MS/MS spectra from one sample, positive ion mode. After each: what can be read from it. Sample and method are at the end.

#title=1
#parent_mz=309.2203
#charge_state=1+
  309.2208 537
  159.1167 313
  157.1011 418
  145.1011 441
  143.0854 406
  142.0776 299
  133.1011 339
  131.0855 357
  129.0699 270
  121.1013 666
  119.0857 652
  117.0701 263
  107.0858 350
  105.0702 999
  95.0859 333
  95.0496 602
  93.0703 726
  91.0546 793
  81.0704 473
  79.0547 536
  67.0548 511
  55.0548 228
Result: Composition C22H29O+; not identified further. Estimated probability 0.97. tR 854 s.

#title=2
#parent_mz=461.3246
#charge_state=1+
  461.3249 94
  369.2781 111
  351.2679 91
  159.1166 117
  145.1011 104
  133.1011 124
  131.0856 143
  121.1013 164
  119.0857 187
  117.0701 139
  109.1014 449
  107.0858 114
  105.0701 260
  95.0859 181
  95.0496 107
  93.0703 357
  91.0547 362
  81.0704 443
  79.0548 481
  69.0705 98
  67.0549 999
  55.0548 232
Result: Fragments: 79.0548 C6H7+, 67.0549 C5H7+. Composition C28H45O5+; not identified further. Estimated probability 0.99. tR 856 s.

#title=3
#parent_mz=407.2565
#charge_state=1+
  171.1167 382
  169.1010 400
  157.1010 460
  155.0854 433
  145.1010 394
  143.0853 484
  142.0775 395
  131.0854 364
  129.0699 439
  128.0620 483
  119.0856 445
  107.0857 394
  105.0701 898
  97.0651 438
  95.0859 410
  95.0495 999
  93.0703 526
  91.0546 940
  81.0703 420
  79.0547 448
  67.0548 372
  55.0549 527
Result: Ion C24H36FO4+; neutral C24H35FO4, RDBE 7; structure open. tR 857 s.

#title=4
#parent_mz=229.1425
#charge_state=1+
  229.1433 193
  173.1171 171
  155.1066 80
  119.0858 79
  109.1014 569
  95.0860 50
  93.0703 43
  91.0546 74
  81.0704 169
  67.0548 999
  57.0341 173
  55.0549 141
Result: Assigned ions: 173.1171 C9H17O3+, 109.1014 C8H13+, 81.0704 C6H9+, 67.0548 C5H7+, 57.0341 C3H5O+, 55.0549 C4H7+. Ion C12H21O4+, likely [M+H]+ of C12H20O4; structure open. Estimated probability 0.93. tR 858 s.

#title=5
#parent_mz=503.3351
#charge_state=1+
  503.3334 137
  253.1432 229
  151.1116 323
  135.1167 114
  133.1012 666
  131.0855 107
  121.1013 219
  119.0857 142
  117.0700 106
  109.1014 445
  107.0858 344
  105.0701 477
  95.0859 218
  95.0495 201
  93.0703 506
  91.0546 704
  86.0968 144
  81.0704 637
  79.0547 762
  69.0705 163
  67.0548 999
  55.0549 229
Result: Fragments: 133.1012 C10H13+, 93.0703 C7H9+, 91.0546 C7H7+, 81.0704 C6H9+, 79.0547 C6H7+, 67.0548 C5H7+. Level 4: C30H47O6+. tR 859 s.

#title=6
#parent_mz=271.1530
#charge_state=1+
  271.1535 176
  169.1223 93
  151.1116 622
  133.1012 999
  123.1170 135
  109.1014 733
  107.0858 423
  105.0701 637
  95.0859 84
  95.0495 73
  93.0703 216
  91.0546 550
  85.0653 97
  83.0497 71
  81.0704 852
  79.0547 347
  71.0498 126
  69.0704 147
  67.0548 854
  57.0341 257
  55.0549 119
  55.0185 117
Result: Composition C14H23O5+; not identified further. Estimated probability 0.99. tR 860 s.

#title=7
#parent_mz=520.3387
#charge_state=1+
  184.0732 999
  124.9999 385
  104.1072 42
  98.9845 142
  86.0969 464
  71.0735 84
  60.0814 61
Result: Peaks explained: 184.0732 C5H15NO4P+, 124.9999 C2H6O4P+, 98.9845 H4O4P+, 86.0969 C5H12N+. [M+H]+ of LPC 18:2, C26H50NO7P (rule-based lipid annotation). tR 861 s.

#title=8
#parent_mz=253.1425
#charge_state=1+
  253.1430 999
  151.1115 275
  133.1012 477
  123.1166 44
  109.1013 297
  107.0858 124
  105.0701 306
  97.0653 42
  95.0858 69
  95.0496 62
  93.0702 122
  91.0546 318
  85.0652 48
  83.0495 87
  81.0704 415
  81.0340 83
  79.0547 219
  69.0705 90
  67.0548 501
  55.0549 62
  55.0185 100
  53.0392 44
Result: Composition C14H21O4+; not identified further. Estimated probability 0.99. tR 862 s.

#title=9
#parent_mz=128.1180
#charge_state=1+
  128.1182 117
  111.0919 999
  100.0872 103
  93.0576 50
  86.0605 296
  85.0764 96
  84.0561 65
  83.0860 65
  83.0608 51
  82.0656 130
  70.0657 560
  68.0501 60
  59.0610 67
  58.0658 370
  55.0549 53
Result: Peaks explained: 111.0919 C6H11N2+, 70.0657 C4H8N+. Composition C6H14N3+; not identified further. Estimated probability 1.00. tR 862 s.
Candidates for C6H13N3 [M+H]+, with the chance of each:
- 3-(3-aminopropylamino)propanenitrile, N#CCCNCCCN: 10%
- (2-methyl-1,4,5,6-tetrahydropyrimidin-6-yl)methanamine, CC1=NCCC(CN)N1: 6%
- none of these: 84%

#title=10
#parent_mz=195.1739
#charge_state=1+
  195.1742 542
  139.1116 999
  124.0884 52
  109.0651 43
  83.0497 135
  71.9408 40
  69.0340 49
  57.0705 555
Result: Assigned ions: 139.1116 C9H15O+, 109.0651 C7H9O+, 83.0497 C5H7O+, 69.0340 C4H5O+, 57.0705 C4H9+. Ion C13H23O+, likely [M+H]+ of C13H22O; structure open. Estimated probability 0.91. tR 863 s.

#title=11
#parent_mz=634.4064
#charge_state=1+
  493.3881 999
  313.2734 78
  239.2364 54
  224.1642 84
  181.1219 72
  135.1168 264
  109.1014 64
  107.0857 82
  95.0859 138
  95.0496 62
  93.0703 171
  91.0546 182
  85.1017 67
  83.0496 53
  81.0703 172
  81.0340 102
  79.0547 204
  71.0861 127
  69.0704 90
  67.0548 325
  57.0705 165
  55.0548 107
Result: Composition C32H61NO9P+; not identified further. Class: Glycerophospholipids. Estimated probability 0.99. tR 865 s.

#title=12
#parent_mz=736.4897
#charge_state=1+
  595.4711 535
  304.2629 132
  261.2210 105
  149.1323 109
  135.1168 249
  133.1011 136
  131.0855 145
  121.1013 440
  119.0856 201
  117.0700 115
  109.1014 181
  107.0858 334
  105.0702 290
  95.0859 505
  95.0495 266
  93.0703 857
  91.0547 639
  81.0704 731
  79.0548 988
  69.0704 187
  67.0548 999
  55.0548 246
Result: Peaks explained: 79.0548 C6H7+, 67.0548 C5H7+. Fragments are those of a phosphatidylethanolamine. Mass fits PE 36:6, C41H70NO8P, as [M+H]+. tR 875 s.

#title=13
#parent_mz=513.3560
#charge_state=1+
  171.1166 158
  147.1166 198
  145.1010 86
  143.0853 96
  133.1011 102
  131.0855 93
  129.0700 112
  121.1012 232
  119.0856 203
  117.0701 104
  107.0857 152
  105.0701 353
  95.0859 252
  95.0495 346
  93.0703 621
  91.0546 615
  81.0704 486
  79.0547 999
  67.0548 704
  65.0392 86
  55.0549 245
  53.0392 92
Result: Composition C32H49O5+; not identified further. Estimated probability 0.99. tR 878 s.

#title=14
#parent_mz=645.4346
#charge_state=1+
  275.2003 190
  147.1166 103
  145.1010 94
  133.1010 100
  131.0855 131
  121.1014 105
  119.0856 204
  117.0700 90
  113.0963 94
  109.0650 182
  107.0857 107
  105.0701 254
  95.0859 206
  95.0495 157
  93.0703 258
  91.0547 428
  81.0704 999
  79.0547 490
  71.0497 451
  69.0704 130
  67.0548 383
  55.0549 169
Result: Composition C38H61O8+; not identified further. Estimated probability 0.93. tR 879 s.

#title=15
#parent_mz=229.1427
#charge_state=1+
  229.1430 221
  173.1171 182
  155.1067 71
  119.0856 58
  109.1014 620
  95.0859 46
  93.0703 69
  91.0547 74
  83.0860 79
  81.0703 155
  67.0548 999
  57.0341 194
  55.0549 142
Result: Fragment formulas: 173.1171 C9H17O3+, 109.1014 C8H13+, 67.0548 C5H7+, 57.0341 C3H5O+. Ion C12H21O4+, likely [M+H]+ of C12H20O4; structure open. Estimated probability 0.94. tR 880 s.

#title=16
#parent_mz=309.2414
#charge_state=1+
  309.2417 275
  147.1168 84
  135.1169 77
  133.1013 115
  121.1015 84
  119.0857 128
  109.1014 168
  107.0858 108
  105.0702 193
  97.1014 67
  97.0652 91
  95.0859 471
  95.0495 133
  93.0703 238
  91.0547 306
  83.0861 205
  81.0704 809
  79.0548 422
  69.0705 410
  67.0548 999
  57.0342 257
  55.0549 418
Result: Composition C19H33O3+; not identified further. Estimated probability 1.00. tR 881 s.

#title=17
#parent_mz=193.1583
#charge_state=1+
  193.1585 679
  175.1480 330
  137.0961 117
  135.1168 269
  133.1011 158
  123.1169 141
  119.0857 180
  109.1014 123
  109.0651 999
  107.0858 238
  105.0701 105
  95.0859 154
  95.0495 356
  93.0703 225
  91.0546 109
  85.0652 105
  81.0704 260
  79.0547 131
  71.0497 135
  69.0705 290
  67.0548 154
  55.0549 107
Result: Fragments: 175.1480 C13H19+, 109.0651 C7H9O+, 95.0495 C6H7O+, 69.0705 C5H9+. Composition C13H21O+; not identified further. Estimated probability 1.00. tR 882 s.
Candidates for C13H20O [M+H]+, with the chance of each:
- Ionone, CC(=O)C=CC1C(C)=CCCC1(C)C: 39%
- pseudoionone, CC(=O)C=CC=C(C)CCC=C(C)C: 10%
- 7-methyl-4-propan-2-yl-1,3,3a,4,5,7a-hexahydroinden-2-one, CC1=CCC(C(C)C)C2CC(=O)CC12: 4%
- none of these: 47%

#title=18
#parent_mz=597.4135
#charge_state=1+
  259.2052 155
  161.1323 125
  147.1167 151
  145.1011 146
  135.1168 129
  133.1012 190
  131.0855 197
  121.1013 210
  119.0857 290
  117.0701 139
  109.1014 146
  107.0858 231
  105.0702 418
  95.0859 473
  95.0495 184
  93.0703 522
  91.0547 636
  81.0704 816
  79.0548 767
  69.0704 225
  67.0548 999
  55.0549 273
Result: Best ion formula, uncertain: C37H57O6+. Estimated probability 0.81. tR 884 s.

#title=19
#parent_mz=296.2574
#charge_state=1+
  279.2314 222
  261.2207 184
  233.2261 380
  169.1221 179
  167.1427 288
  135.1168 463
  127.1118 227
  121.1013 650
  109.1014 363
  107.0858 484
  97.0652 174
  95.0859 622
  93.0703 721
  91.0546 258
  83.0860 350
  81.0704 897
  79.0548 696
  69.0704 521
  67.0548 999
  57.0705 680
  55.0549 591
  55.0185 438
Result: Fragments: 81.0704 C6H9+, 67.0548 C5H7+. Composition C18H34NO2+; not identified further. Estimated probability 0.99. tR 887 s.

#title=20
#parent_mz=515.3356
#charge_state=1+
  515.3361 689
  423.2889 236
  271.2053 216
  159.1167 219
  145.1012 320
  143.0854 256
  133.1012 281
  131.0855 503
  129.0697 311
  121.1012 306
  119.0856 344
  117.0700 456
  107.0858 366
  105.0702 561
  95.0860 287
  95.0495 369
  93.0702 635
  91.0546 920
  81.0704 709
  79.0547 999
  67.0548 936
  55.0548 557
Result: Composition C31H47O6+; not identified further. Estimated probability 0.93. tR 887 s.

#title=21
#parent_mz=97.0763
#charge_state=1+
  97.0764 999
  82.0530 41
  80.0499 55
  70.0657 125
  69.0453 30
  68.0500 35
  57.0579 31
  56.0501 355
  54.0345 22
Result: Composition C5H9N2+; not identified further. Estimated probability 1.00. tR 888 s.

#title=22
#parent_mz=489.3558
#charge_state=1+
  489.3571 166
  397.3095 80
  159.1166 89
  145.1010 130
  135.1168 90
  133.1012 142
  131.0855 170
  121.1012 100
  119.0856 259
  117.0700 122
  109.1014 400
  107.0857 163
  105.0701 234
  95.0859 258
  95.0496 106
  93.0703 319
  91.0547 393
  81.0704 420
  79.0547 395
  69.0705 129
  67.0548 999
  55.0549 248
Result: Composition C30H49O5+; not identified further. Estimated probability 1.00. tR 891 s.

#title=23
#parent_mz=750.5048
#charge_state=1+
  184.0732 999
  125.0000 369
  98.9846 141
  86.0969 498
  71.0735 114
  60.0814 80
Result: [M+H]+ of PC 34:6, C42H72NO8P (rule-based lipid annotation). Only the total of carbons and double bonds is known. tR 892 s.

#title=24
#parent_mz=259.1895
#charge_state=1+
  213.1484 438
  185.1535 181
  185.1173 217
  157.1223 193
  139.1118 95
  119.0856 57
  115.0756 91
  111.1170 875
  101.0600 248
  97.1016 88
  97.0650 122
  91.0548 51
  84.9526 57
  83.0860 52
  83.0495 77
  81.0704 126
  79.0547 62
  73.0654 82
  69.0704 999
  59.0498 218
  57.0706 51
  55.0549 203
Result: Fragments: 213.1484 C12H21O3+, 185.1173 C10H17O3+, 111.1170 C8H15+, 101.0600 C5H9O2+, 69.0704 C5H9+, 59.0498 C3H7O+. Ion C14H27O4+, likely [M+H]+ of C14H26O4; structure open. Class: Fatty Acyls. Estimated probability 0.99. tR 893 s.

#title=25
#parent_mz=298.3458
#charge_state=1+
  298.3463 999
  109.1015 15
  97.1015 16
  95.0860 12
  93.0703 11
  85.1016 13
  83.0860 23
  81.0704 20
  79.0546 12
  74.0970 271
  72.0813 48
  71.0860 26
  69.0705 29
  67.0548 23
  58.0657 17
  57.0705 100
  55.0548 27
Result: Peaks explained: 74.0970 C4H12N+, 72.0813 C4H10N+, 69.0705 C5H9+, 57.0705 C4H9+. Composition C20H44N+; not identified further. Class: Organonitrogen compounds. Estimated probability 1.00. tR 894 s.

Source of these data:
Sample origin: Arabidopsis thaliana
Acquired on: Q Exactive
Preparation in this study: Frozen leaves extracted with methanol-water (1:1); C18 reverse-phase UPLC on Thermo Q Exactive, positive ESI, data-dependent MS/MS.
Sample metadata: extract: methanol-water (1:1); time: 0 h after wounding; material: leaves; method: C18 reverse phase, positive ESI, Q Exactive; setting: far-red enriched light; genotype: sulfotransferase 2a mutant; treatment: wounding
Study: Athaliana WT mutant 0-6h positive mode
Accession: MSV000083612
